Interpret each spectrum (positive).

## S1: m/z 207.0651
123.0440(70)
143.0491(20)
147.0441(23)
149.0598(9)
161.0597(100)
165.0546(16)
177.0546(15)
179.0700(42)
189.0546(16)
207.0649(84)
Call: Ion formula C11H11O4+; adduct and structure open. Estimated probability 1.00. RT 8.9 min.
Peaks:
123.0440: C7H7O2+ loss of C4H4O2
143.0491: C10H7O+ loss of CH2O2 + H2O
147.0441: C9H7O2+ loss of C2H4O2
149.0598: C9H9O2+ loss of C2H2O2
161.0597: C10H9O2+ loss of CH2O2
165.0546: C9H9O3+ loss of C2H2O
177.0546: C10H9O3+ loss of CH2O
179.0700: C10H11O3+ loss of CO
189.0546: C11H9O3+ loss of H2O
207.0649: C11H11O4+ precursor

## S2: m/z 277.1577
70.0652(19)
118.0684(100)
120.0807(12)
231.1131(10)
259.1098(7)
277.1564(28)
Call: C12H25N2O3S+; most likely C12H24N2O3S as [M+H]+. No structure assigned. Class: Carboxylic acids and derivatives. Estimated probability 0.93. RT 9.0 min.
Peaks:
70.0652: C4H8N+
118.0684: C5H12NS+
120.0807: C8H10N+
277.1564: C12H25N2O3S+ precursor
Structure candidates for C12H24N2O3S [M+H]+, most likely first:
CCC(C)C(NC(=O)C(CCSC)NC)C(=O)O (in silico) 15%
CNC(CCSC)C(=O)NC(CC(C)C)C(=O)O (in silico) 4%
other 81%

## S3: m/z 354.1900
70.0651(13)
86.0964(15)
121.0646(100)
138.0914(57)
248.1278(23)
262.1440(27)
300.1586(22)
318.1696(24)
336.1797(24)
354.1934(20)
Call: C18H28NO6+; most likely C18H27NO6 as [M+H]+. No structure assigned. Class: Phenols. Estimated probability 0.89. RT 9.0 min.
Peaks:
70.0651: C4H8N+
86.0964: C5H12N+
121.0646: C8H9O+
138.0914: C8H12NO+
248.1278: C14H18NO3+
262.1440: C15H20NO3+ loss of C3H8O3
300.1586: C18H22NO3+ loss of 3 H2O
318.1696: C18H24NO4+ loss of 2 H2O
336.1797: C18H26NO5+ loss of H2O
354.1934: C18H28NO6+ precursor

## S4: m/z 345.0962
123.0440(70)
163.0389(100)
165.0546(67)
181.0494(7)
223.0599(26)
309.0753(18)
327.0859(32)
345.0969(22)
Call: Ion formula C18H17O7+; adduct and structure open. Estimated probability 1.00. RT 9.0 min.
Peaks:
123.0440: C7H7O2+
163.0389: C9H7O3+
165.0546: C9H9O3+
181.0494: C9H9O4+
223.0599: C11H11O5+
309.0753: C18H13O5+ loss of 2 H2O
327.0859: C18H15O6+ loss of H2O
345.0969: C18H17O7+ precursor

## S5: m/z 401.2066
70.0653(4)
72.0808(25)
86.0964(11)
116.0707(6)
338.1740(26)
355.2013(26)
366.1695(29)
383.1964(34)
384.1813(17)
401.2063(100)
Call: C22H29N2O5+; most likely C22H28N2O5 as [M+H]+. No structure assigned. Estimated probability 0.85. RT 9.0 min.
Peaks:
70.0653: C4H8N+
72.0808: C4H10N+
86.0964: C5H12N+
116.0707: C5H10NO2+
338.1740: C21H24NO3+ loss of CH5NO2
355.2013: C21H27N2O3+ loss of CH2O2
366.1695: C22H24NO4+ loss of H2O + NH3
383.1964: C22H27N2O4+ loss of H2O
384.1813: C22H26NO5+ loss of NH3
401.2063: C22H29N2O5+ precursor

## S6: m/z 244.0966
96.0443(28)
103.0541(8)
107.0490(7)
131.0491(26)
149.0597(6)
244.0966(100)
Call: Ion formula C14H14NO3+; adduct and structure open. Class: Phenylpropanoic acids. Estimated probability 0.94. RT 9.0 min.
Peaks:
96.0443: C5H6NO+
103.0541: C8H7+
107.0490: C7H7O+
131.0491: C9H7O+
149.0597: C9H9O2+ loss of C5H5NO
244.0966: C14H14NO3+ precursor
Structure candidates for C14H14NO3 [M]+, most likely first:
2-(3-hydroxypyridin-1-ium-1-yl)-3-phenylpropanoate, O=C(O)C(Cc1ccccc1)[n+]1cccc(O)c1 30%
other 70%

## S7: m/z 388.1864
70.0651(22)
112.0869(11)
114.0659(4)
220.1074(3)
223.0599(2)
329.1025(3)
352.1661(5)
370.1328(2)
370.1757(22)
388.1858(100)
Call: C20H26N3O5+ fits the precursor and fragments; [M+H]+ of C20H25N3O5. Structure not assigned. RT 9.0 min.
Peaks:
70.0651: C4H8N+
112.0869: C5H10N3+
114.0659: C4H8N3O+
220.1074: C11H14N3O2+
223.0599: C11H11O5+
352.1661: C20H22N3O3+ loss of 2 H2O
370.1757: C20H24N3O4+ loss of H2O
388.1858: C20H26N3O5+ precursor

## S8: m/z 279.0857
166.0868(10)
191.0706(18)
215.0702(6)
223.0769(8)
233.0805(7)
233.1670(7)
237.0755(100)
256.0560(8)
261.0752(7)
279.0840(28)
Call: Ion formula C14H15O6+; adduct and structure open. Estimated probability 0.98. RT 9.1 min.
Peaks:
191.0706: C11H11O3+ loss of C3H4O3
215.0702: C13H11O3+ loss of CH2O2 + H2O
233.0805: C13H13O4+ loss of CH2O2
237.0755: C12H13O5+ loss of C2H2O
261.0752: C14H13O5+ loss of H2O
279.0840: C14H15O6+ precursor

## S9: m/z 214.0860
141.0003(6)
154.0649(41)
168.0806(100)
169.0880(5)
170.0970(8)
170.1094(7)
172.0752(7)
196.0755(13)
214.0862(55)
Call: Ion formula C13H12NO2+; adduct and structure open. Estimated probability 1.00. RT 9.1 min.
Peaks:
154.0649: C11H8N+ loss of C2H4O2
168.0806: C12H10N+ loss of CH2O2
170.0970: C12H12N+ loss of CO2
172.0752: C11H10NO+ loss of C2H2O
196.0755: C13H10NO+ loss of H2O
214.0862: C13H12NO2+ precursor

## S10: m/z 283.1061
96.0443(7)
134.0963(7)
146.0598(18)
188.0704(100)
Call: Ion formula C16H15N2O3+; adduct and structure open. Estimated probability 0.94. RT 9.1 min.
Peaks:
96.0443: C5H6NO+
146.0598: C9H8NO+
188.0704: C11H10NO2+ loss of C5H5NO
Structure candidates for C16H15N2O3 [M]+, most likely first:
O=C(O)C(Cc1c[nH]c2ccccc12)[n+]1cccc(O)c1 (in silico) 23%
other 77%

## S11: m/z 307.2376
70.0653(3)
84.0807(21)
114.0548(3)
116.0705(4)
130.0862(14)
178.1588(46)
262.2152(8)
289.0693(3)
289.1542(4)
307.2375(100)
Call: Ion formula C18H31N2O2+; adduct and structure open. Estimated probability 0.98. RT 9.1 min.
Peaks:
70.0653: C4H8N+
84.0807: C5H10N+
114.0548: C5H8NO2+
116.0705: C5H10NO2+
130.0862: C6H12NO2+
178.1588: C12H20N+
307.2375: C18H31N2O2+ precursor

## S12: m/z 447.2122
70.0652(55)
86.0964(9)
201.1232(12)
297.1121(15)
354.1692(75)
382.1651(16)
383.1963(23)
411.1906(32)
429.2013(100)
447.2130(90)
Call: Ion formula C23H31N2O7+; adduct and structure open. Estimated probability 0.97. RT 9.2 min.
Peaks:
70.0652: C4H8N+
86.0964: C5H12N+
201.1232: C9H17N2O3+
297.1121: C18H17O4+
354.1692: C21H24NO4+ loss of C2H7NO3
382.1651: C22H24NO5+ loss of CH7NO2
383.1963: C22H27N2O4+ loss of CH2O2 + H2O
411.1906: C23H27N2O5+ loss of 2 H2O
429.2013: C23H29N2O6+ loss of H2O
447.2130: C23H31N2O7+ precursor

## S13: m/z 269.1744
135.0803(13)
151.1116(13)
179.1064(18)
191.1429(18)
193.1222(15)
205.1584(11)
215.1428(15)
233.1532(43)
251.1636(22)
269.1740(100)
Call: C15H25O4+; most likely C15H24O4 as [M+H]+. No structure assigned. Estimated probability 0.88. RT 9.2 min.
Peaks:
135.0803: C9H11O+
151.1116: C10H15O+
179.1064: C11H15O2+ loss of C4H10O2
191.1429: C13H19O+ loss of C2H6O3
193.1222: C12H17O2+ loss of C3H8O2
205.1584: C14H21O+ loss of CH2O2 + H2O
215.1428: C15H19O+ loss of 3 H2O
233.1532: C15H21O2+ loss of 2 H2O
251.1636: C15H23O3+ loss of H2O
269.1740: C15H25O4+ precursor
Structure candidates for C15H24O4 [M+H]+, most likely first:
Deoxydihydro-artemisinin, CC1CCC2C(C)C(O)OC3OC4(C)CCC1C32O4 10%
CC1CCC2C(C)COC3OC4(C)CCC1C32OO4 3%
other 87%

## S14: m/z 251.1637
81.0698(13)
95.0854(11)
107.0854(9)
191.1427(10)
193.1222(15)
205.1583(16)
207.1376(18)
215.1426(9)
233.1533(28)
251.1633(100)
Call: Ion formula C15H23O3+; adduct and structure open. Estimated probability 1.00. Possibly an in-source product of S13. RT 9.2 min.
Peaks:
81.0698: C6H9+
95.0854: C7H11+
107.0854: C8H11+
191.1427: C13H19O+ loss of C2H4O2
193.1222: C12H17O2+ loss of C3H6O
205.1583: C14H21O+ loss of CH2O2
207.1376: C13H19O2+ loss of C2H4O
215.1426: C15H19O+ loss of 2 H2O
233.1533: C15H21O2+ loss of H2O
251.1633: C15H23O3+ precursor

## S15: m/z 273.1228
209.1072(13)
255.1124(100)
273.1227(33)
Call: C15H17N2O3+; most likely C15H16N2O3 as [M+H]+. No structure assigned. Class: Carboxylic acids and derivatives. Estimated probability 0.78. RT 9.2 min.
Peaks:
209.1072: C14H13N2+ loss of CH2O2 + H2O
255.1124: C15H15N2O2+ loss of H2O
273.1227: C15H17N2O3+ precursor

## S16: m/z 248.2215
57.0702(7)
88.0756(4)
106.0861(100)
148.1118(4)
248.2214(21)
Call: Ion formula C13H30NO3+; adduct and structure open. Estimated probability 0.99. RT 9.2 min.
Peaks:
57.0702: C4H9+
88.0756: C4H10NO+
106.0861: C4H12NO2+
248.2214: C13H30NO3+ precursor

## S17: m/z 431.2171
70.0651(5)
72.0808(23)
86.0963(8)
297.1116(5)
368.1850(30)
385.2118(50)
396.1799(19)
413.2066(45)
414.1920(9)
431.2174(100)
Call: C23H31N2O6+; most likely C23H30N2O6 as [M+H]+. No structure assigned. Estimated probability 0.74. RT 9.3 min.
Peaks:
70.0651: C4H8N+
72.0808: C4H10N+
86.0963: C5H12N+
297.1116: C18H17O4+
368.1850: C22H26NO4+ loss of CH5NO2
385.2118: C22H29N2O4+ loss of CH2O2
396.1799: C23H26NO5+ loss of H2O + NH3
413.2066: C23H29N2O5+ loss of H2O
414.1920: C23H28NO6+ loss of NH3
431.2174: C23H31N2O6+ precursor

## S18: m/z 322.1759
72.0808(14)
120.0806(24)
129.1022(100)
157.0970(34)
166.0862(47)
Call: C16H24N3O4+; most likely C16H23N3O4 as [M+H]+. No structure assigned. Estimated probability 0.98. RT 9.3 min.
Peaks:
72.0808: C4H10N+
120.0806: C8H10N+
129.1022: C6H13N2O+
157.0970: C7H13N2O2+
166.0862: C9H12NO2+

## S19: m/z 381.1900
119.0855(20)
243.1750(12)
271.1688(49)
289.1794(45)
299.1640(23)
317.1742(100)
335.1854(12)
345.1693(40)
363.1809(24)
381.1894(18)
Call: C20H29O7+; most likely C20H28O7 as [M+H]+. No structure assigned. Estimated probability 0.82. RT 9.3 min.
Peaks:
119.0855: C9H11+
243.1750: C17H23O+
271.1688: C18H23O2+
289.1794: C18H25O3+ loss of C2H4O4
299.1640: C19H23O3+ loss of CH6O4
317.1742: C19H25O4+ loss of CH2O2 + H2O
335.1854: C19H27O5+ loss of CH2O2
345.1693: C20H25O5+ loss of 2 H2O
363.1809: C20H27O6+ loss of H2O
381.1894: C20H29O7+ precursor

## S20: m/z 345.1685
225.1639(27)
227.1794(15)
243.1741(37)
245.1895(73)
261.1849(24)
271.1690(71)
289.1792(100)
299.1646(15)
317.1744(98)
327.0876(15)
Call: Ion formula C20H25O5+; adduct and structure open. Estimated probability 0.99. RT 9.3 min.
Peaks:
225.1639: C17H21+
227.1794: C17H23+
243.1741: C17H23O+
245.1895: C17H25O+ loss of C3O4
261.1849: C17H25O2+ loss of C3O3
271.1690: C18H23O2+ loss of C2H2O3
289.1792: C18H25O3+ loss of C2O2
299.1646: C19H23O3+ loss of CH2O2
317.1744: C19H25O4+ loss of CO

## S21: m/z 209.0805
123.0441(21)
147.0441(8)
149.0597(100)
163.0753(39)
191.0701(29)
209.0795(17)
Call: Ion formula C11H13O4+; adduct and structure open. Estimated probability 1.00. RT 9.3 min.
Peaks:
123.0441: C7H7O2+ loss of C4H6O2
147.0441: C9H7O2+ loss of C2H6O2
149.0597: C9H9O2+ loss of C2H4O2
163.0753: C10H11O2+ loss of CH2O2
191.0701: C11H11O3+ loss of H2O
209.0795: C11H13O4+ precursor

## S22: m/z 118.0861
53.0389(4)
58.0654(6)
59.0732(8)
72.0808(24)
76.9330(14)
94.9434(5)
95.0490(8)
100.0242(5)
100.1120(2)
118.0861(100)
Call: Ion formula C5H12NO2+; adduct and structure open. Estimated probability 1.00. RT 9.3 min.
Peaks:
53.0389: C4H5+ loss of CH7NO2
58.0654: C3H8N+ loss of C2H4O2
72.0808: C4H10N+ loss of CH2O2
118.0861: C5H12NO2+ precursor

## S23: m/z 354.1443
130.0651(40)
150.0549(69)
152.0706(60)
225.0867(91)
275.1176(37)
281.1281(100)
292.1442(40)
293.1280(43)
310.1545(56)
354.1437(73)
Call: C19H20N3O4+; most likely C19H19N3O4 as [M+H]+. No structure assigned. Estimated probability 0.85. RT 9.4 min.
Peaks:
130.0651: C9H8N+
150.0549: C8H8NO2+
152.0706: C8H10NO2+
225.0867: C10H13N2O4+
275.1176: C18H15N2O+ loss of CH5NO3
281.1281: C17H17N2O2+ loss of C2H3NO2
292.1442: C18H18N3O+ loss of CH2O3
293.1280: C18H17N2O2+ loss of CH3NO2
310.1545: C18H20N3O2+ loss of CO2
354.1437: C19H20N3O4+ precursor
Structure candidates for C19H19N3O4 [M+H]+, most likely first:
Cc1ncc(CO)c(C2NC(C(=O)O)Cc3c2[nH]c2ccccc32)c1O 46%
Cc1ncc(CO)c(C=NC(Cc2c[nH]c3ccccc23)C(=O)O)c1O 9%
O=C(O)C1=CC(=CC=NC(Cc2c[nH]c3ccccc23)C(=O)O)CCN1 3%
other 42%

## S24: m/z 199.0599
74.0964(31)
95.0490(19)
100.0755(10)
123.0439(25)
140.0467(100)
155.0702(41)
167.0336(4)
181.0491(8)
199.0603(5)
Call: Putatively Syringic acid (C9H10O5, [M+H]+): COc1cc(C(=O)O)cc(OC)c1O. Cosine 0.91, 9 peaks. RT 9.4 min.
Peaks:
95.0490: C6H7O+
123.0439: C7H7O2+ loss of C2H4O3
140.0467: C7H8O3+•
155.0702: C8H11O3+ loss of CO2
167.0336: C8H7O4+ loss of CH4O
181.0491: C9H9O4+ loss of H2O
199.0603: C9H11O5+ precursor

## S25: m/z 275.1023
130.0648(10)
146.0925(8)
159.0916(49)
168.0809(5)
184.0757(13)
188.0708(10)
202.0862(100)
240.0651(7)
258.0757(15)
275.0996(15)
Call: C14H15N2O4+; most likely C14H14N2O4 as [M+H]+. No structure assigned. Estimated probability 0.97. RT 9.4 min.
Peaks:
130.0648: C9H8N+
159.0916: C10H11N2+
168.0809: C12H10N+
184.0757: C12H10NO+ loss of C2H5NO3
188.0708: C11H10NO2+ loss of C3H5NO2
202.0862: C12H12NO2+ loss of C2H3NO2
240.0651: C14H10NO3+ loss of H2O + NH3
258.0757: C14H12NO4+ loss of NH3
275.0996: C14H15N2O4+ precursor
Structure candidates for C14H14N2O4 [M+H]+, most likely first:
CC1(C(=O)O)NC(C(=O)O)Cc2c1[nH]c1ccccc21 31%
O=C(O)CC1NC(C(=O)O)Cc2c1[nH]c1ccccc21 (in silico) 9%
3-(1H-indol-3-yl)-2-(2-oxopropanoylamino)propanoic acid, CC(=O)C(=O)NC(Cc1c[nH]c2ccccc12)C(=O)O (in silico) 3%
other 57%

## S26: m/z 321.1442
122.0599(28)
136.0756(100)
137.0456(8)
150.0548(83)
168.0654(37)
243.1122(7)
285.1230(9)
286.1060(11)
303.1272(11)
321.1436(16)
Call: Tentative composition C16H21N2O5+. Estimated probability 0.56. RT 9.4 min.
Peaks:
122.0599: C7H8NO+
136.0756: C8H10NO+
150.0548: C8H8NO2+
168.0654: C8H10NO3+
243.1122: C14H15N2O2+ loss of C2H6O3
285.1230: C16H17N2O3+ loss of 2 H2O
321.1436: C16H21N2O5+ precursor
Structure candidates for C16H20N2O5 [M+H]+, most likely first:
CC1=C(O)C(=CO)C(CO)=CN1Cc1cnc(C)c(O)c1CO 7%
Cc1ncc(Cc2nc(C)c(O)c(CO)c2CO)c(CO)c1O 4%
Cc1ncc(CO)c(Cc2nc(C)c(O)c(CO)c2CO)c1O 4%
CC1=C(O)C(=CO)C(CO)=CN1Cc1c(CO)cnc(C)c1O 3%
other 82%

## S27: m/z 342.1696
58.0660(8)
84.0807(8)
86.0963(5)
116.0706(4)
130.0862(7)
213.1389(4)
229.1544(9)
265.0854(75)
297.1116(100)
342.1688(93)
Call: Ion formula C20H24NO4+; adduct and structure open. Estimated probability 1.00. RT 9.4 min.
Peaks:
58.0660: C3H8N+
84.0807: C5H10N+
86.0963: C5H12N+
116.0706: C5H10NO2+
130.0862: C6H12NO2+
265.0854: C17H13O3+ loss of C3H11NO
297.1116: C18H17O4+ loss of C2H7N
342.1688: C20H24NO4+ precursor

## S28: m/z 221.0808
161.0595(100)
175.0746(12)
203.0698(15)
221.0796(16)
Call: C12H13O4+; most likely C12H12O4 as [M+H]+. No structure assigned. Estimated probability 0.75. RT 9.4 min.
Peaks:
161.0595: C10H9O2+ loss of C2H4O2
175.0746: C11H11O2+ loss of CH2O2
203.0698: C12H11O3+ loss of H2O
221.0796: C12H13O4+ precursor
Structure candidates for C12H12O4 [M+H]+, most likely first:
2-(6-methoxy-3-oxo-1,2-dihydroinden-1-yl)acetic acid, COc1ccc2c(c1)C(CC(=O)O)CC2=O 7%
3-acetyl-6-methoxy-3,4-dihydroisochromen-1-one, COc1ccc2c(c1)CC(C(C)=O)OC2=O 4%
other 89%

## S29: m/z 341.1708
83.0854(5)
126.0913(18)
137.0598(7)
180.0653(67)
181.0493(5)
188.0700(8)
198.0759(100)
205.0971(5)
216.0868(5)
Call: Ion formula C16H25N2O6+; adduct and structure open. Estimated probability 0.99. RT 9.5 min.
Peaks:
83.0854: C6H11+
126.0913: C7H12NO+
137.0598: C8H9O2+
180.0653: C9H10NO3+
181.0493: C9H9O4+
198.0759: C9H12NO4+
205.0971: C11H13N2O2+
216.0868: C9H14NO5+

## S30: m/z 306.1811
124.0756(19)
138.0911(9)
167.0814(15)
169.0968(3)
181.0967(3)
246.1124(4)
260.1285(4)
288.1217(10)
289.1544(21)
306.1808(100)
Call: Ion formula C16H24N3O3+; adduct and structure open. Estimated probability 0.98. RT 9.5 min.
Peaks:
124.0756: C7H10NO+
138.0911: C8H12NO+
167.0814: C8H11N2O2+
169.0968: C8H13N2O2+
181.0967: C9H13N2O2+
246.1124: C14H16NO3+ loss of C2H8N2
260.1285: C15H18NO3+ loss of CH6N2
289.1544: C16H21N2O3+ loss of NH3
306.1808: C16H24N3O3+ precursor

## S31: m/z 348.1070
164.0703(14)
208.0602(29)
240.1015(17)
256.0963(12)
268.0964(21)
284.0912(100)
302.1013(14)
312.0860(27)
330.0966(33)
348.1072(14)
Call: Ion formula C17H18NO7+; adduct and structure open. Estimated probability 1.00. RT 9.5 min.
Peaks:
164.0703: C9H10NO2+
208.0602: C10H10NO4+
240.1015: C15H14NO2+
256.0963: C15H14NO3+ loss of C2H4O4
268.0964: C16H14NO3+ loss of CH4O4
284.0912: C16H14NO4+ loss of CH2O2 + H2O
302.1013: C16H16NO5+ loss of CH2O2
312.0860: C17H14NO5+ loss of 2 H2O
330.0966: C17H16NO6+ loss of H2O
348.1072: C17H18NO7+ precursor

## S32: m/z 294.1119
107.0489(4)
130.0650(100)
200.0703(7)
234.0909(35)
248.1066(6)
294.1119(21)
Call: Ion formula C18H16NO3+; adduct and structure open. Estimated probability 0.99. RT 9.5 min.
Peaks:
107.0489: C7H7O+
130.0650: C9H8N+
200.0703: C12H10NO2+ loss of C6H6O
234.0909: C16H12NO+ loss of C2H4O2
248.1066: C17H14NO+ loss of CH2O2
294.1119: C18H16NO3+ precursor

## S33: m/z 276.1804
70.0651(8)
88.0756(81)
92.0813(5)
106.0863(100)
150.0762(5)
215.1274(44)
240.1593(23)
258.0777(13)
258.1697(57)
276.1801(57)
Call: C13H26NO5+; most likely C13H25NO5 as [M+H]+. No structure assigned. Estimated probability 0.98. RT 9.6 min.
Peaks:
70.0651: C4H8N+
88.0756: C4H10NO+
106.0863: C4H12NO2+
150.0762: C5H12NO4+
215.1274: C11H19O4+ loss of C2H7NO
240.1593: C13H22NO3+ loss of 2 H2O
258.1697: C13H24NO4+ loss of H2O
276.1801: C13H26NO5+ precursor
Structure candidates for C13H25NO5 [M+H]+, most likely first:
O=C(O)CCCCCCCC(=O)OCCNCCO (in silico) 19%
O=C(O)CCCCCCCC(=O)N(CCO)CCO (in silico) 5%
other 76%

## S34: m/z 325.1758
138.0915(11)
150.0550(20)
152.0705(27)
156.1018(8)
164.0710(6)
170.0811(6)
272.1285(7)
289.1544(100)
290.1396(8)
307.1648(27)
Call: C16H25N2O5+; most likely C16H24N2O5 as [M+H]+. No structure assigned. Estimated probability 0.74. RT 9.6 min.
Peaks:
138.0915: C8H12NO+
150.0550: C8H8NO2+
152.0705: C8H10NO2+
156.1018: C8H14NO2+
164.0710: C9H10NO2+
170.0811: C8H12NO3+
272.1285: C16H18NO3+ loss of 2 H2O + NH3
289.1544: C16H21N2O3+ loss of 2 H2O
307.1648: C16H23N2O4+ loss of H2O

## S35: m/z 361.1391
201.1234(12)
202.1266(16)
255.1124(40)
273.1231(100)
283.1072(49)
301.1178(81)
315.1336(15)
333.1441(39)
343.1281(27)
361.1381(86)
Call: C18H21N2O6+; most likely C18H20N2O6 as [M+H]+. No structure assigned. Estimated probability 0.94. RT 9.7 min.
Peaks:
255.1124: C15H15N2O2+
273.1231: C15H17N2O3+ loss of C3H4O3
283.1072: C16H15N2O3+ loss of C2H6O3
301.1178: C16H17N2O4+ loss of C2H4O2
315.1336: C17H19N2O4+ loss of CH2O2
333.1441: C17H21N2O5+ loss of CO
343.1281: C18H19N2O5+ loss of H2O
361.1381: C18H21N2O6+ precursor
Structure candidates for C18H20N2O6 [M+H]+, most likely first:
CC1=C(CCC(=O)O)C(=Cc2[nH]c(C=O)c(C)c2CCC(=O)O)NC1=O (in silico) 9%
Cc1c(-c2[nH]c(C=O)c(CCC(=O)O)c2C)[nH]c(C=O)c1CCC(=O)O (in silico) 3%
Cc1c(C=O)[nH]c(-c2[nH]c(C=O)c(C)c2CCC(=O)O)c1CCC(=O)O (in silico) 3%
other 85%

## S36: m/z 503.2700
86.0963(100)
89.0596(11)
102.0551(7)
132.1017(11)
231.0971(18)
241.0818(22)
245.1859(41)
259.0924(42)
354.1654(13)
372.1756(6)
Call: C22H39N4O9+; most likely C22H38N4O9 as [M+H]+. No structure assigned. Estimated probability 0.99. RT 9.7 min.
Peaks:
86.0963: C5H12N+
89.0596: C4H9O2+
102.0551: C4H8NO2+
132.1017: C6H14NO2+
231.0971: C9H15N2O5+
241.0818: C10H13N2O5+
245.1859: C12H25N2O3+
259.0924: C10H15N2O6+
354.1654: C16H24N3O6+
372.1756: C16H26N3O7+

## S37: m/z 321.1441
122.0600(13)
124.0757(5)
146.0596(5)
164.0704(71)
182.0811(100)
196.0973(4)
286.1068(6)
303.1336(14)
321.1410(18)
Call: Ion formula C16H21N2O5+; adduct and structure open. Estimated probability 0.98. RT 9.7 min.
Peaks:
122.0600: C7H8NO+
124.0757: C7H10NO+
146.0596: C9H8NO+
164.0704: C9H10NO2+
182.0811: C9H12NO3+
196.0973: C10H14NO3+
286.1068: C16H16NO4+ loss of H2O + NH3
303.1336: C16H19N2O4+ loss of H2O
321.1410: C16H21N2O5+ precursor

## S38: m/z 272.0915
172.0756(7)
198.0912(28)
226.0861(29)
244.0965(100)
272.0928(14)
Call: Ion formula C15H14NO4+; adduct and structure open. Estimated probability 0.99. RT 9.7 min.
Peaks:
172.0756: C11H10NO+
198.0912: C13H12NO+ loss of C2H2O3
226.0861: C14H12NO2+ loss of CH2O2
244.0965: C14H14NO3+ loss of CO
272.0928: C15H14NO4+ precursor
Structure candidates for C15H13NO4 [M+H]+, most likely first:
O=Cc1ccc2n1C(Cc1ccc(O)cc1)C(=O)OC2 12%
other 88%

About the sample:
Sample origin: Homo sapiens
Run details: material: stool; method: LC-MS/MS positive, data-dependent MS2 setting IE0; extract: wet; treatment: omnivore diet
Project: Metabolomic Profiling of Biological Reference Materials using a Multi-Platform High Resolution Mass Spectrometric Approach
